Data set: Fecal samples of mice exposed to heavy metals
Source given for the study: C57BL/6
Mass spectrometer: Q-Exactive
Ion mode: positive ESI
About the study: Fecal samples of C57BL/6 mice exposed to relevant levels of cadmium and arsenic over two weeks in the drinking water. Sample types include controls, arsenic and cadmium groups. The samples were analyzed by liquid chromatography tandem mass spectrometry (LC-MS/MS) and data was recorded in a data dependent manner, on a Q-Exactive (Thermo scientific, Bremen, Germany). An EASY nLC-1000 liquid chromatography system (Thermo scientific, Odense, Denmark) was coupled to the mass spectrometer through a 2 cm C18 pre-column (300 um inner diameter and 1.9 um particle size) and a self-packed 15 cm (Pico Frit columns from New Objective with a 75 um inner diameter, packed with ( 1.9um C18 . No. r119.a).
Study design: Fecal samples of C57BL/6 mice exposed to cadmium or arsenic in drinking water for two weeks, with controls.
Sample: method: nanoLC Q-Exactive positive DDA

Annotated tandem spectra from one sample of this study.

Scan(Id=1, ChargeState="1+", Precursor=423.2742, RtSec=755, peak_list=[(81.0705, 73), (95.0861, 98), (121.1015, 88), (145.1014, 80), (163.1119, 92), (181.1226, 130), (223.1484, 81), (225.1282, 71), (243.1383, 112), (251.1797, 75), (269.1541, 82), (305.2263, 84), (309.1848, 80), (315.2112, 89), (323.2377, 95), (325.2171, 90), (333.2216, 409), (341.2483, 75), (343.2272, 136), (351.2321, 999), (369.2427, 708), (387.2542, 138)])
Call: Level 3: related to the [M+H]+ ion of 3a-7,12-diketo-cholanic-acid, CC(CCC(=O)O)C1CCC2C3C(=O)CC4CC(O)CCC4(C)C3CC(=O)C12C, with +H2O (+18.0106 Da). Ion formula C24H39O6+. Most simply water added: a hydrated form, or a less dehydrated ion of the same compound, position undetermined. The link is tentative.
Peak formulas, by exact mass: 95.0861 C7H11+; 121.1015 C9H13+; 145.1014 C11H13+; 163.1119 C11H15O+; 181.1226 C11H17O2+; 223.1484 C17H19+; 225.1282 C16H17O+; 305.2263 C23H29+; 309.1848 C21H25O2+; 323.2377 C23H31O+; 333.2216 C24H29O+ (loss of H10O5); 341.2483 C23H33O2+ (loss of CH6O4); 351.2321 C24H31O2+ (loss of H8O4); 369.2427 C24H33O3+ (loss of 3 H2O); 387.2542 C24H35O4+ (loss of 2 H2O)

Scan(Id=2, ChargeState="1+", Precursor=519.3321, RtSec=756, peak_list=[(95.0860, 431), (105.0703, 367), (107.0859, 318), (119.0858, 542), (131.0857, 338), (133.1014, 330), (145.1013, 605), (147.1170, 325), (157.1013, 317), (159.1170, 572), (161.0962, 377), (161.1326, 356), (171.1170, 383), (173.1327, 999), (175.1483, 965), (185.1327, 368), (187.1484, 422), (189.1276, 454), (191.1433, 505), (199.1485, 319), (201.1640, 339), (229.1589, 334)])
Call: Ion C30H47O7+, likely [M+H]+ of C30H46O7; structure open.
Peak formulas, by exact mass: 95.0860 C7H11+; 105.0703 C8H9+; 107.0859 C8H11+; 119.0858 C9H11+; 131.0857 C10H11+; 133.1014 C10H13+; 145.1013 C11H13+; 147.1170 C11H15+; 157.1013 C12H13+; 159.1170 C12H15+; 161.0962 C11H13O+; 161.1326 C12H17+; 171.1170 C13H15+; 173.1327 C13H17+; 175.1483 C13H19+; 185.1327 C14H17+; 187.1484 C14H19+; 189.1276 C13H17O+; 191.1433 C13H19O+; 199.1485 C15H19+; 201.1640 C15H21+; 229.1589 C16H21O+

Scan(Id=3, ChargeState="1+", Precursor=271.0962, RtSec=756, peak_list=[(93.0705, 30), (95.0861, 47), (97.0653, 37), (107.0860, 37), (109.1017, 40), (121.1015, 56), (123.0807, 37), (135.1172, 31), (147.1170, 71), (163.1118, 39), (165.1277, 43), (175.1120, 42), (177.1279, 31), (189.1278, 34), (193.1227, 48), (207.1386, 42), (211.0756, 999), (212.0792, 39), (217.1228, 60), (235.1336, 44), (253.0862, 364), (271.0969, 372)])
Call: Tentative composition C16H15O4+.
Peak formulas, by exact mass: 211.0756 C14H11O2+ (loss of C2H4O2); 253.0862 C16H13O3+ (loss of H2O); 271.0969 precursor

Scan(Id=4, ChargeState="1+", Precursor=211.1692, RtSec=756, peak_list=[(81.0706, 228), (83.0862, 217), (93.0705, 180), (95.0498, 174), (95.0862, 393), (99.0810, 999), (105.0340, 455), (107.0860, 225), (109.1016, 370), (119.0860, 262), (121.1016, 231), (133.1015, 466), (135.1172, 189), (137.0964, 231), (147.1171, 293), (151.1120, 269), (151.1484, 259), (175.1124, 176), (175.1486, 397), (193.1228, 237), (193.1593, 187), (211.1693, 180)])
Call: The ion is C13H23O2+.
Peak formulas, by exact mass: 81.0706 C6H9+; 83.0862 C6H11+; 93.0705 C7H9+; 95.0498 C6H7O+; 95.0862 C7H11+; 99.0810 C6H11O+; 107.0860 C8H11+; 109.1016 C8H13+; 121.1016 C9H13+ (loss of C4H10O2); 133.1015 C10H13+ (loss of C3H10O2); 135.1172 C10H15+ (loss of C3H8O2); 137.0964 C9H13O+ (loss of C4H10O); 147.1171 C11H15+ (loss of C2H8O2); 151.1120 C10H15O+ (loss of C3H8O); 151.1484 C11H19+ (loss of C2H4O2); 175.1486 C13H19+ (loss of 2 H2O); 193.1593 C13H21O+ (loss of H2O); 211.1693 precursor

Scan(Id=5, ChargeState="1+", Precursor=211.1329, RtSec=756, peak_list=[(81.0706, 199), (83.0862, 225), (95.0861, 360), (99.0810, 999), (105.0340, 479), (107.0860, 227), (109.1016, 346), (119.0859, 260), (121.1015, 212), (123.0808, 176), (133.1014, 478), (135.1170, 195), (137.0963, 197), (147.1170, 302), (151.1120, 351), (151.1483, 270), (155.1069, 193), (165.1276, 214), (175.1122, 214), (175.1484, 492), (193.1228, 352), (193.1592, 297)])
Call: The ion is C12H19O3+.
Peak formulas, by exact mass: 81.0706 C6H9+; 83.0862 C6H11+; 95.0861 C7H11+; 99.0810 C6H11O+; 105.0340 C7H5O+; 107.0860 C8H11+; 109.1016 C8H13+; 119.0859 C9H11+ (loss of C3H8O3); 121.1015 C9H13+ (loss of C3H6O3); 123.0808 C8H11O+ (loss of C4H8O2); 133.1014 C10H13+ (loss of C2H6O3); 135.1170 C10H15+ (loss of C2H4O3); 137.0963 C9H13O+ (loss of C3H6O2); 147.1170 C11H15+ (loss of CH2O2 + H2O); 151.1120 C10H15O+ (loss of C2H4O2); 155.1069 C9H15O2+ (loss of C3H4O); 165.1276 C11H17O+ (loss of CH2O2); 175.1122 C12H15O+ (loss of 2 H2O); 193.1228 C12H17O2+ (loss of H2O)

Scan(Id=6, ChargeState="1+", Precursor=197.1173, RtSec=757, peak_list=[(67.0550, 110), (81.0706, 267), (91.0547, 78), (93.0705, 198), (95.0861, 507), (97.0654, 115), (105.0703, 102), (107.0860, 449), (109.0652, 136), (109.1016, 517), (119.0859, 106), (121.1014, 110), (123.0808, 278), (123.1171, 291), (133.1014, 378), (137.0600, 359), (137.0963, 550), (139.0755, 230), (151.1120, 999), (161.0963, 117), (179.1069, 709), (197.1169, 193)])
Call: Ion C11H17O3+, likely [M+H]+ of C11H16O3; structure open.
Chance of each structure for C11H16O3 [M+H]+: Loliolide, CC1(C)CC(O)CC2(C)OC(=O)C=C12, p=24%; none of these, p=76%
Peak formulas, by exact mass: 67.0550 C5H7+; 81.0706 C6H9+; 91.0547 C7H7+; 93.0705 C7H9+; 95.0861 C7H11+; 97.0654 C6H9O+; 105.0703 C8H9+ (loss of C3H8O3); 107.0860 C8H11+ (loss of C3H6O3); 109.0652 C7H9O+ (loss of C4H8O2); 109.1016 C8H13+ (loss of C3H4O3); 119.0859 C9H11+ (loss of C2H6O3); 121.1014 C9H13+ (loss of C2H4O3); 123.0808 C8H11O+ (loss of C3H6O2); 123.1171 C9H15+ (loss of C2H2O3); 133.1014 C10H13+ (loss of CH2O2 + H2O); 137.0600 C8H9O2+ (loss of C3H8O); 137.0963 C9H13O+ (loss of C2H4O2); 139.0755 C8H11O2+ (loss of C3H6O); 151.1120 C10H15O+ (loss of CH2O2); 161.0963 C11H13O+ (loss of 2 H2O); 179.1069 C11H15O2+ (loss of H2O); 197.1169 precursor

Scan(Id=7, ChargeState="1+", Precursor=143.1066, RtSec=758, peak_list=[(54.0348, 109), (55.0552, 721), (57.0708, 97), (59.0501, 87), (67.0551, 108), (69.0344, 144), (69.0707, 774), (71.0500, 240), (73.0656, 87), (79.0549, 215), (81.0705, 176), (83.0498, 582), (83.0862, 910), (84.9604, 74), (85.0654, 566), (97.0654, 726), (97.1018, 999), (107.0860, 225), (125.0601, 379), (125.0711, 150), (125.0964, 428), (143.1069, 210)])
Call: The ion is C8H15O2+.
Peak formulas, by exact mass: 55.0552 C4H7+ (loss of C4H8O2); 57.0708 C4H9+ (loss of C4H6O2); 59.0501 C3H7O+ (loss of C5H8O); 67.0551 C5H7+ (loss of C3H8O2); 69.0344 C4H5O+ (loss of C4H10O); 69.0707 C5H9+ (loss of C3H6O2); 71.0500 C4H7O+ (loss of C4H8O); 73.0656 C4H9O+ (loss of C4H6O); 79.0549 C6H7+ (loss of C2H8O2); 81.0705 C6H9+ (loss of C2H6O2); 83.0498 C5H7O+ (loss of C3H8O); 83.0862 C6H11+ (loss of C2H4O2); 85.0654 C5H9O+ (loss of C3H6O); 97.0654 C6H9O+ (loss of C2H6O); 97.1018 C7H13+ (loss of CH2O2); 107.0860 C8H11+ (loss of 2 H2O); 125.0964 C8H13O+ (loss of H2O); 143.1069 precursor

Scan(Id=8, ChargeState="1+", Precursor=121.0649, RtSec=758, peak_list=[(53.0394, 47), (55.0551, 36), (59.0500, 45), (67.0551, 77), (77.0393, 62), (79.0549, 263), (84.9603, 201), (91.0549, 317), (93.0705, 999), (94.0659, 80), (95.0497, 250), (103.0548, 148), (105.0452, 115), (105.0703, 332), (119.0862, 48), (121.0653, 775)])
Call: The ion is C8H9O+.
Peak formulas, by exact mass: 53.0394 C4H5+ (loss of C4H4O); 67.0551 C5H7+ (loss of C3H2O); 77.0393 C6H5+ (loss of C2H4O); 79.0549 C6H7+ (loss of C2H2O); 91.0549 C7H7+ (loss of CH2O); 93.0705 C7H9+ (loss of CO); 95.0497 C6H7O+ (loss of C2H2); 103.0548 C8H7+ (loss of H2O); 121.0653 precursor

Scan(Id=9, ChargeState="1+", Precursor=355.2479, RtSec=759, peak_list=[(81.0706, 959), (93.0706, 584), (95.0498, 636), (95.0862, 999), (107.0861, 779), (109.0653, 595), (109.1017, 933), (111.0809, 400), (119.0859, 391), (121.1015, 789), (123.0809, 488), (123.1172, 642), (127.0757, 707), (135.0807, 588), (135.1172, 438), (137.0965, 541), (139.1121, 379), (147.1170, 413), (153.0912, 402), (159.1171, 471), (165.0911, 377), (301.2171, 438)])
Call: Ion C20H35O5+, likely [M+H]+ of C20H34O5; structure open.
Peak formulas, by exact mass: 81.0706 C6H9+; 93.0706 C7H9+; 95.0498 C6H7O+; 95.0862 C7H11+; 107.0861 C8H11+; 109.0653 C7H9O+; 109.1017 C8H13+; 111.0809 C7H11O+; 119.0859 C9H11+; 121.1015 C9H13+; 123.0809 C8H11O+; 123.1172 C9H15+; 127.0757 C7H11O2+; 135.0807 C9H11O+; 135.1172 C10H15+; 137.0965 C9H13O+; 139.1121 C9H15O+; 147.1170 C11H15+; 153.0912 C9H13O2+; 159.1171 C12H15+; 165.0911 C10H13O2+; 301.2171 C20H29O2+ (loss of 3 H2O)

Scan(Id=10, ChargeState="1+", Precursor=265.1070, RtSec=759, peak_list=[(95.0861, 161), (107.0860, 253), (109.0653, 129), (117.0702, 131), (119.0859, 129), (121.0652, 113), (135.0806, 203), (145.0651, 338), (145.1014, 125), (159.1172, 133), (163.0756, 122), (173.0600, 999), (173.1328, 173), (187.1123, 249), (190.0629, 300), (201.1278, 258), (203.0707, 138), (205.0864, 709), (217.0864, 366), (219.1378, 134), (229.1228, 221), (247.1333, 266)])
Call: The ion is C14H17O5+.
Peak formulas, by exact mass: 95.0861 C7H11+; 107.0860 C8H11+; 109.0653 C7H9O+; 117.0702 C9H9+; 119.0859 C9H11+; 121.0652 C8H9O+; 135.0806 C9H11O+; 145.0651 C10H9O+; 145.1014 C11H13+; 159.1172 C12H15+; 163.0756 C10H11O2+; 173.0600 C11H9O2+ (loss of C3H8O3); 187.1123 C13H15O+ (loss of CH2O4); 190.0629 C11H10O3+•; 203.0707 C12H11O3+ (loss of C2H6O2); 205.0864 C12H13O3+ (loss of C2H4O2); 217.0864 C13H13O3+ (loss of CH4O2)

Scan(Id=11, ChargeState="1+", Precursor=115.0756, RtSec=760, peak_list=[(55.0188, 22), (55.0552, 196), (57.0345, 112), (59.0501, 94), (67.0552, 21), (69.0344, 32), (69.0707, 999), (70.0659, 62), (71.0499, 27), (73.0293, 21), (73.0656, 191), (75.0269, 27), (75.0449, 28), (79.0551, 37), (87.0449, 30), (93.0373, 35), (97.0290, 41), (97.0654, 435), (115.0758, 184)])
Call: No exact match. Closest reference: Mevalolactone, CC1(O)CCOC(=O)C1 ([M+H]+ 131.0703), shifted by -15.9949 (-O). That gives C6H10O2 ([M+H]+). Suggests one oxygen fewer (a deoxy form). The formula is firmer than the structure.
Peak formulas, by exact mass: 55.0552 C4H7+ (loss of C2H4O2); 59.0501 C3H7O+ (loss of C3H4O); 67.0552 C5H7+ (loss of CH4O2); 69.0344 C4H5O+ (loss of C2H6O); 69.0707 C5H9+ (loss of CH2O2); 71.0499 C4H7O+ (loss of C2H4O); 73.0656 C4H9O+ (loss of C2H2O); 79.0551 C6H7+ (loss of 2 H2O); 87.0449 C4H7O2+ (loss of C2H4); 97.0654 C6H9O+ (loss of H2O); 115.0758 precursor

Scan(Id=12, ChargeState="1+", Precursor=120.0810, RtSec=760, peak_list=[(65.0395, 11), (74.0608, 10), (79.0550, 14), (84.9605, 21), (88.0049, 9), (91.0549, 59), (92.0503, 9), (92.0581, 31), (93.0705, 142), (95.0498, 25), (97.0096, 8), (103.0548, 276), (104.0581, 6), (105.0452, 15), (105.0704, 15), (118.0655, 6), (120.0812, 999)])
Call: The ion is C8H10N+.
Peak formulas, by exact mass: 65.0395 C5H5+ (loss of C3H5N); 79.0550 C6H7+ (loss of C2H3N); 91.0549 C7H7+ (loss of CH3N); 93.0705 C7H9+ (loss of HCN); 103.0548 C8H7+ (loss of NH3); 120.0812 precursor
